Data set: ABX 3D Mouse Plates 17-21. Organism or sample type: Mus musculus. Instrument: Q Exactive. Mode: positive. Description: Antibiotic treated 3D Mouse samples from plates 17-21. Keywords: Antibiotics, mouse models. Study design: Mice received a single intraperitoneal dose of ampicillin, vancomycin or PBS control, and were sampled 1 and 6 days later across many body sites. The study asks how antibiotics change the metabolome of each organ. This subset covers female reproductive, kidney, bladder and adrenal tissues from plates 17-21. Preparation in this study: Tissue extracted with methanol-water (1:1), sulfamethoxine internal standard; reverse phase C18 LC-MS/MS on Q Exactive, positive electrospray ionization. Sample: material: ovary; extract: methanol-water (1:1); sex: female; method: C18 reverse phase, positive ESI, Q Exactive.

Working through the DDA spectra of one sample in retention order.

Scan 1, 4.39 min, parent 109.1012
strong (>30%): 67.0546 [C5H7+ (loss of C3H6)] 109.1012 [precursor]
medium (5-30%): 81.0701 [C6H9+ (loss of C2H4)] 55.0548 [C4H7+ (loss of C4H6)] 79.0544 [C6H7+ (loss of C2H6)]
weak (<5%): 107.0856
Call: Composition C8H13+; not identified further.

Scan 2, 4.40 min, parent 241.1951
strong (>30%): 241.1951 [precursor] 173.1324 [C13H17+ (loss of C5H8)]
medium (5-30%): 185.1326 [C14H17+ (loss of C4H8)] 199.1480 [C15H19+ (loss of C3H6)] 131.0856 [C10H11+] 171.1170 [C13H15+ (loss of C5H10)] 117.0696 [C9H9+] 143.0859 [C11H11+ (loss of C7H14)] 129.0702 [C10H9+] 147.1174 [C11H15+ (loss of C7H10)] 157.1019 [C12H13+ (loss of C6H12)]
weak (<5%): 93.0701 [C7H9+] 121.1016 [C9H13+] 71.0495 69.0704 [C5H9+] 159.1179 [C12H15+ (loss of C6H10)] 105.0701 [C8H9+] 221.1123 79.0546 [C6H7+] 145.1018 [C11H13+ (loss of C7H12)] 141.0706 [C11H9+] 67.0547 [C5H7+]
Call: Composition C18H25+; not identified further.

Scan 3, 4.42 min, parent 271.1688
strong (>30%): 271.1695 [precursor]
medium (5-30%): 159.0809 [C11H11O+] 81.0701 [C6H9+] 67.0547 [C5H7+] 253.1589 [C18H21O+ (loss of H2O)] 93.0699 [C7H9+]
weak (<5%): 173.0962 [C12H13O+ (loss of C6H10O)] 91.0543 [C7H7+] 55.9349 79.0544 [C6H7+] 243.1754 [C17H23O+ (loss of CO)] 187.1116 [C13H15O+ (loss of C5H8O)] 161.0958 [C11H13O+] 247.0493 248.9032 107.0850 [C8H11+] 72.9377 230.8929 133.1012 [C10H13+] 132.8625 135.0804 [C9H11O+] 131.0851 [C10H11+]
Call: Composition C18H23O2+; not identified further.

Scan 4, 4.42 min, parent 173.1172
strong (>30%): 109.1012 [C8H13+ (loss of CH2O2 + H2O)] 67.0546 [C5H7+]
medium (5-30%): 148.9770 149.9791 130.9663 81.0700 [C6H9+ (loss of C3H8O3)] 89.9398 83.0857 [C6H11+ (loss of C3H6O3)] 107.9504 125.9610 173.1173 [precursor] 55.0547 [C4H7+] 59.0497 [C3H7O+] 118.9675 119.0856 [C9H11+ (loss of 3 H2O)] 95.0857 [C7H11+ (loss of C2H6O3)]
weak (<5%): 150.0142 71.0495 [C4H7O+] 131.0854
Call: C9H17O3+; most likely C9H16O3 as [M+H]+. No structure assigned.

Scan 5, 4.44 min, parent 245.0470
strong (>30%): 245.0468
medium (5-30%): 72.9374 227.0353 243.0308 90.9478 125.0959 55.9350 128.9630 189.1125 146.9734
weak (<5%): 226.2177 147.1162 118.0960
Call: Unknown.

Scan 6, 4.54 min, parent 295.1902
strong (>30%): 179.1431 [C12H19O+] 95.0492 [C6H7O+] 93.0699 [C7H9+] 81.0701 [C6H9+] 221.1535 119.0856 [C9H11+] 105.0699 [C8H9+] 107.0492 [C7H7O+] 91.0542 [C7H7+] 95.0855 [C7H11+] 107.0853 [C8H11+] 79.0543 [C6H7+] 67.0547 [C5H7+] 97.0648 [C6H9O+] 161.1326 [C12H17+] 295.1906 [precursor] 133.1010 [C10H13+] 163.1115 [C11H15O+] 83.0857 [C6H11+] 69.0703 [C5H9+] 143.0857 [C11H11+] 185.1322 [C14H17+]
Call: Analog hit: Deoxyartemisinin | CC1CCC2C(C)C(=O)OC3OC4(C)CCC1C32O4 | [M+H]+ | delta +28.0313 | +C2H4. (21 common, 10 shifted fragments) That gives C17H26O4 ([M+H]+). Treat the relationship as a lead only.

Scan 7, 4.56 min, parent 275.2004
strong (>30%): 275.2005 [precursor]
medium (5-30%): 105.0699 [C8H9+] 147.1168 [C11H15+] 133.1011 [C10H13+] 119.0856 [C9H11+] 91.0544 [C7H7+] 159.1172 [C12H15+] 93.0704 [C7H9+] 257.1909 [C18H25O+ (loss of H2O)] 95.0860 [C7H11+] 145.1019 [C11H13+] 252.8746 131.0859 [C10H11+] 208.8836 67.0548 [C5H7+] 161.1327 [C12H17+] 79.0547 [C6H7+] 69.0706 [C5H9+] 81.0702 [C6H9+] 55.0549 [C4H7+]
weak (<5%): 226.8951 107.0858 [C8H11+]
Call: Composition C18H27O2+; not identified further. Likely class: Fatty Acyls.

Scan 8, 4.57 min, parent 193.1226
strong (>30%): 135.0442 [C8H7O2+ (loss of C4H10)] 193.1221 [precursor] 133.1011 [C10H13+ (loss of C2H4O2)] 119.0490 [C8H7O+ (loss of C4H10O)] 81.0336 [C5H5O+] 58.0656 111.9685
medium (5-30%): 95.0493 [C6H7O+ (loss of C6H10O)] 105.0699 [C8H9+ (loss of C4H8O2)] 175.1125 [C12H15O+ (loss of H2O)] 93.0699 [C7H9+] 91.0545 [C7H7+] 146.9738 129.0700 [C10H9+ (loss of C2H8O2)] 119.0859 [C9H11+ (loss of C3H6O2)] 133.0646 [C9H9O+ (loss of C3H8O)] 157.1012 [C12H13+ (loss of 2 H2O)] 81.0699 [C6H9+] 169.9906 83.0857 [C6H11+] 107.0491 [C7H7O+ (loss of C5H10O)] 129.9789
Call: Composition C12H17O2+; not identified further.
Ranked candidates for C12H18O3 [M+H-H2O]+: 2-furan-octanoic acid, O=C(O)CCCCCCCc1ccco1 (0.46); Jasmonic acid, CCC=CCC1C(=O)CCC1CC(=O)O (0.05); not listed (0.49)

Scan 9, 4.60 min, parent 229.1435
strong (>30%): 109.1012 [C8H13+] 67.0546 [C5H7+] 229.1434 [precursor]
medium (5-30%): 173.1173 [C9H17O3+ (loss of C3H4O)] 57.0340 [C3H5O+] 155.1067 [C9H15O2+ (loss of C3H6O2)] 81.0701 [C6H9+] 119.0856 [C9H11+] 95.0856 [C7H11+] 83.0857 [C6H11+]
weak (<5%): 137.0959 [C9H13O+ (loss of C3H8O3)]
Call: C12H21O4+; most likely C12H20O4 as [M+H]+. No structure assigned.

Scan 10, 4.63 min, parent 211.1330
strong (>30%): 81.0337 [C5H5O+] 128.9507 83.0857 [C6H11+] 193.1225 [C12H17O2+ (loss of H2O)] 95.0493 [C6H7O+] 83.0493 [C5H7O+] 146.9613 81.0701 [C6H9+]
medium (5-30%): 91.0544 [C7H7+] 119.0855 [C9H11+ (loss of C3H8O3)] 67.0547 [C5H7+] 175.1119 [C12H15O+ (loss of 2 H2O)] 55.0547 [C4H7+] 157.1013 [C12H13+ (loss of 3 H2O)] 79.0545 [C6H7+] 147.1169 [C11H15+ (loss of CH2O2 + H2O)] 105.0702 [C8H9+] 111.0803 [C7H11O+] 93.0697 [C7H9+] 211.1329 [precursor] 131.0857 [C10H11+ (loss of C2H8O3)] 133.1011 [C10H13+ (loss of C2H6O3)]
Call: C12H19O3+; most likely C12H18O3 as [M+H]+. No structure assigned.
Ranked candidates for C12H18O3 [M+H]+: 2-furan-octanoic acid, O=C(O)CCCCCCCc1ccco1 (0.29); not listed (0.71)

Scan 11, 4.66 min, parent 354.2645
strong (>30%): 294.2423 [C18H32NO2+ (loss of C2H4O2)] 354.2659 [precursor] 277.2150 276.2311
medium (5-30%): 151.0754 [C9H11O2+] 93.0699 [C7H9+] 81.0701 [C6H9+] 67.0545 [C5H7+] 336.2533 [C20H34NO3+ (loss of H2O)] 95.0856 [C7H11+] 71.0859 [C5H11+] 99.0803 [C6H11O+] 149.1323 [C11H17+] 107.0851 [C8H11+] 189.1113 [C9H17O4+] 147.1171 [C11H15+] 259.2057 [C18H27O+ (loss of C2H9NO3)]
weak (<5%): 79.0546 [C6H7+] 323.0335
Call: Composition C20H36NO4+; not identified further.

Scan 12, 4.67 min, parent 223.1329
strong (>30%): 223.1330 [precursor] 95.0493 [C6H7O+]
medium (5-30%): 176.9812 95.0856 [C7H11+] 81.0701 [C6H9+] 79.0546 [C6H7+] 200.9703 191.2408 109.0643 [C7H9O+] 67.0546 [C5H7+] 56.9653
Call: Composition C13H19O3+; not identified further.

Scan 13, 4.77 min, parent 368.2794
strong (>30%): 308.2582 [C19H34NO2+ (loss of C2H4O2)]
medium (5-30%): 368.2819 [precursor] 81.0702 [C6H9+] 93.0701 [C7H9+] 95.0856 [C7H11+] 277.2151 99.0804 [C6H11O+] 69.0701 [C5H9+] 107.0854 [C8H11+] 109.1012 [C8H13+] 71.0857 [C5H11+] 67.0546 [C5H7+] 276.2320 [C18H30NO+ (loss of C3H8O3)] 83.0857 [C6H11+] 147.1169 [C11H15+] 275.2007 [C18H27O2+ (loss of C3H11NO2)] 119.0858 [C9H11+] 121.1015 [C9H13+] 291.2310 [C19H31O2+ (loss of C2H7NO2)] 55.0547 [C4H7+] 133.1010 [C10H13+] 165.1274 [C11H17O+]
Call: Composition C21H38NO4+; not identified further.

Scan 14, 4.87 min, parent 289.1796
strong (>30%): 289.1796 [precursor]
medium (5-30%): 159.0806 [C11H11O+] 57.0340 [C3H5O+] 271.1694 [C18H23O2+ (loss of H2O)] 119.0855 [C9H11+] 161.0964 [C11H13O+] 147.0804 [C10H11O+] 107.0492 [C7H7O+] 91.0544 [C7H7+] 233.1542 [C15H21O2+ (loss of C3H4O)] 135.0803 [C9H11O+] 105.0700 [C8H9+] 93.0698 [C7H9+] 81.0700 [C6H9+] 83.0494 [C5H7O+] 131.0854 [C10H11+] 79.0543 [C6H7+] 67.0546 [C5H7+] 109.0649 [C7H9O+] 95.0854 [C7H11+] 145.1011 [C11H13+] 117.0697 [C9H9+]
Call: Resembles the [M+H-H2O]+ spectrum of FA 18:4;O (m/z 275.2006); the precursor differs by +O -H2. (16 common, 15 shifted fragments) That gives C18H25O3+. Treat the relationship as a lead only.

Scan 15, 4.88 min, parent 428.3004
strong (>30%): 368.2797 [C21H38NO4+ (loss of C2H4O2)] 410.2889 [C23H40NO5+ (loss of H2O)] 276.2328 [C18H30NO+] 259.2070 294.2439 [C18H32NO2+]
medium (5-30%): 67.0548 [C5H7+] 392.2802 [C23H38NO4+ (loss of 2 H2O)] 318.2441 [C20H32NO2+] 71.0859 [C5H11+] 107.0860 [C8H11+] 95.0859 [C7H11+] 277.2172 [C18H29O2+] 260.2094 81.0705 [C6H9+] 140.1443 [C9H18N+] 147.1166 [C11H15+] 60.0450 [C2H6NO+] 135.1172 [C10H15+] 99.0805 [C6H11O+] 105.0701 [C8H9+]
Call: C23H42NO6+; most likely C23H41NO6 as [M+H]+. No structure assigned.

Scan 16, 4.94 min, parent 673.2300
strong (>30%): 138.0548 [C7H8NO2+] 168.0657 [C8H10NO3+]
medium (5-30%): 204.0870 [C8H14NO5+] 290.0876 [C11H16NO8+] 121.0285 [C7H5O2+] 186.0761 [C8H12NO4+] 167.0342 [C8H7O4+] 144.0662 [C6H10NO3+] 126.0553 [C6H8NO2+] 86.0970 [C5H12N+]
weak (<5%): 212.8703
Call: Composition C25H41N2O19+; not identified further. Likely class: Organooxygen compounds.
Ranked candidates for C25H42N2O20 [M+H-H2O]+: beta-Neup5Gc-(2->6)-Galp-(1->4)-GlcpNAc, CC(=O)NC1C(O)OC(CO)C(OC2OC(COC3(C(=O)O)CC(O)C(NC(=O)CO)C(C(O)C(O)CO)O3)C(O)C(O)C2O)C1O (0.09); alpha-Neup5Gc-(2->3)-Galp-(1->4)-GlcNAcp, CC(=O)NC1C(O)OC(CO)C(OC2OC(CO)C(O)C(OC3(C(=O)O)CC(O)C(NC(=O)CO)C(C(O)C(O)CO)O3)C2O)C1O (0.04); not listed (0.87)

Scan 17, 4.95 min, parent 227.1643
strong (>30%): 71.0495 [C4H7O+] 125.0962 [C8H13O+] 97.1012 [C7H13+] 81.0701 [C6H9+] 67.0545 [C5H7+] 189.1121
medium (5-30%): 107.0854 [C8H11+] 93.0700 [C7H9+] 55.0547 [C4H7+] 79.0544 [C6H7+] 83.0855 [C6H11+] 95.0854 [C7H11+] 159.1170 [C12H15+ (loss of CH8O3)] 135.1165 [C10H15+ (loss of C3H8O3)] 149.1324 [C11H17+ (loss of C2H6O3)] 117.0695 [C9H9+] 109.1009 [C8H13+] 133.1009 [C10H13+ (loss of C3H10O3)] 171.1017 [C9H15O3+ (loss of C4H8)]
weak (<5%): 69.0702 [C5H9+] 153.0905 [C9H13O2+ (loss of C4H10O)]
Call: C13H23O3+; most likely C13H22O3 as [M+H]+. No structure assigned.

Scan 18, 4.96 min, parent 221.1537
strong (>30%): 221.1538 [precursor] 107.0856 [C8H11+] 93.0699 [C7H9+]
medium (5-30%): 95.0492 [C6H7O+] 161.1327 [C12H17+ (loss of C2H4O2)] 81.0700 [C6H9+] 119.0856 [C9H11+] 156.9698 105.0699 [C8H9+] 185.1325 [C14H17+ (loss of 2 H2O)] 79.0544 [C6H7+] 133.1012 [C10H13+ (loss of C4H8O2)] 95.0856 [C7H11+] 203.1436 [C14H19O+ (loss of H2O)] 143.0856 [C11H11+ (loss of C3H10O2)] 121.1010 [C9H13+] 91.0542 [C7H7+] 175.1115 [C12H15O+ (loss of C2H6O)] 159.1166 [C12H15+ (loss of C2H6O2)] 175.1482 [C13H19+ (loss of CH2O2)] 138.9588 111.0439 [C6H7O2+]
Call: Composition C14H21O2+; not identified further.

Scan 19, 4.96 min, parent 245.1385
strong (>30%): 125.0962 [C8H13O+] 97.1012 [C7H13+] 189.1122 [C9H17O4+ (loss of C3H4O)] 245.1383 [precursor] 83.0857 [C6H11+]
medium (5-30%): 107.0856 [C8H11+] 55.0548 [C4H7+] 213.1145 57.0340 [C3H5O+] 67.0546 [C5H7+] 149.0121 171.1013 [C9H15O3+ (loss of C3H6O2)] 81.0703 [C6H9+] 79.0543 [C6H7+] 204.1099 135.0803 [C9H11O+] 83.0493 91.0541 93.0697 [C7H9+]
weak (<5%): 126.0995 69.0339 [C4H5O+]
Call: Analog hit: Diethyl 2-methyl-3-oxosuccinate | CCOC(=O)C(=O)C(C)C(=O)OCC | [M+H]+ | delta +42.0470 | +C3H6. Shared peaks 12, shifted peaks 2. Likely C12H20O5, observed as [M+H]+. The scaffold is a hypothesis.

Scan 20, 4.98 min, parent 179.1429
strong (>30%): 179.1428 [precursor] 81.0337 [C5H5O+ (loss of C7H14)] 56.9653 81.0701 [C6H9+ (loss of C6H10O)] 95.0856 [C7H11+ (loss of C5H8O)] 156.9694 91.0542 [C7H7+ (loss of C5H12O)] 67.0546 [C5H7+] 97.9914
medium (5-30%): 116.9718 155.9750 133.1011 [C10H13+ (loss of C2H6O)] 79.0544 [C6H7+] 93.0700 [C7H9+ (loss of C5H10O)] 105.0698 [C8H9+ (loss of C4H10O)] 161.1329 [C12H17+ (loss of H2O)] 119.0856 [C9H11+ (loss of C3H8O)] 97.0647 [C6H9O+ (loss of C6H10)] 72.9375 113.9640 83.0494 [C5H7O+ (loss of C7H12)] 116.0020
Call: Composition C12H19O+; not identified further.

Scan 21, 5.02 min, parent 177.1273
strong (>30%): 177.1275 [precursor]
medium (5-30%): 93.0699 [C7H9+ (loss of C5H8O)] 159.1171 [C12H15+ (loss of H2O)] 133.1010 [C10H13+ (loss of C2H4O)] 117.0697 [C9H9+ (loss of C3H8O)] 131.0855 [C10H11+ (loss of C2H6O)] 81.0701 [C6H9+ (loss of C6H8O)] 149.1326 [C11H17+ (loss of CO)] 79.0543 [C6H7+ (loss of C6H10O)] 107.0493 [C7H7O+ (loss of C5H10)] 107.0853 [C8H11+ (loss of C4H6O)] 153.9368 121.1013 [C9H13+ (loss of C3H4O)] 91.0544 [C7H7+ (loss of C5H10O)] 67.0546 [C5H7+]
weak (<5%): 119.0491 [C8H7O+ (loss of C4H10)] 95.0854 [C7H11+ (loss of C5H6O)] 135.1169 [C10H15+ (loss of C2H2O)] 95.0491 [C6H7O+ (loss of C6H10)] 105.0699 [C8H9+ (loss of C4H8O)] 149.0228 121.0648 [C8H9O+ (loss of C4H8)]
Call: Composition C12H17O+; not identified further.

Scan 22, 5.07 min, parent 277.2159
strong (>30%): 277.2161 [precursor] 93.0700 [C7H9+]
medium (5-30%): 135.1169 [C10H15+] 81.0701 [C6H9+] 107.0855 [C8H11+] 67.0546 [C5H7+] 121.1013 [C9H13+] 79.0544 [C6H7+] 95.0856 [C7H11+] 149.1326 [C11H17+] 147.1170 [C11H15+] 133.1012 [C10H13+] 119.0856 [C9H11+] 91.0544 [C7H7+] 71.0859 [C5H11+] 83.0857 [C6H11+] 109.1013 [C8H13+] 69.0703 [C5H9+] 105.0700 [C8H9+] 259.2058 [C18H27O+ (loss of H2O)] 161.1328 [C12H17+] 163.1122 [C11H15O+]
Call: Composition C18H29O2+; not identified further.

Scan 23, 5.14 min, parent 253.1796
strong (>30%): 81.0701 [C6H9+] 95.0857 [C7H11+] 253.1800 [precursor] 67.0546 [C5H7+] 93.0701 [C7H9+]
medium (5-30%): 119.0856 [C9H11+] 57.0340 [C3H5O+] 230.8932 105.0704 [C8H9+] 69.0704 [C5H9+] 79.0547 [C6H7+] 91.0546 [C7H7+] 161.1329 [C12H17+ (loss of C3H8O3)] 55.0550 [C4H7+] 133.1013 [C10H13+] 83.0860 [C6H11+] 109.1017 [C8H13+] 97.0651 [C6H9O+] 107.0857 [C8H11+] 229.0756 111.0810 [C7H11O+] 200.8826
Call: Composition C15H25O3+; not identified further.

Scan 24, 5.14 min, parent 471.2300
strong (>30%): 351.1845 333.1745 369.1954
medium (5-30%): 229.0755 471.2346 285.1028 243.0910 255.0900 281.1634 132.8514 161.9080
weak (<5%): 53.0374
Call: Unassigned.

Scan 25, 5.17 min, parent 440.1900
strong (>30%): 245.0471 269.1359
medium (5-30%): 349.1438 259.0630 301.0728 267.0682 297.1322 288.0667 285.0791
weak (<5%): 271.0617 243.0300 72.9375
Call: Not annotated.
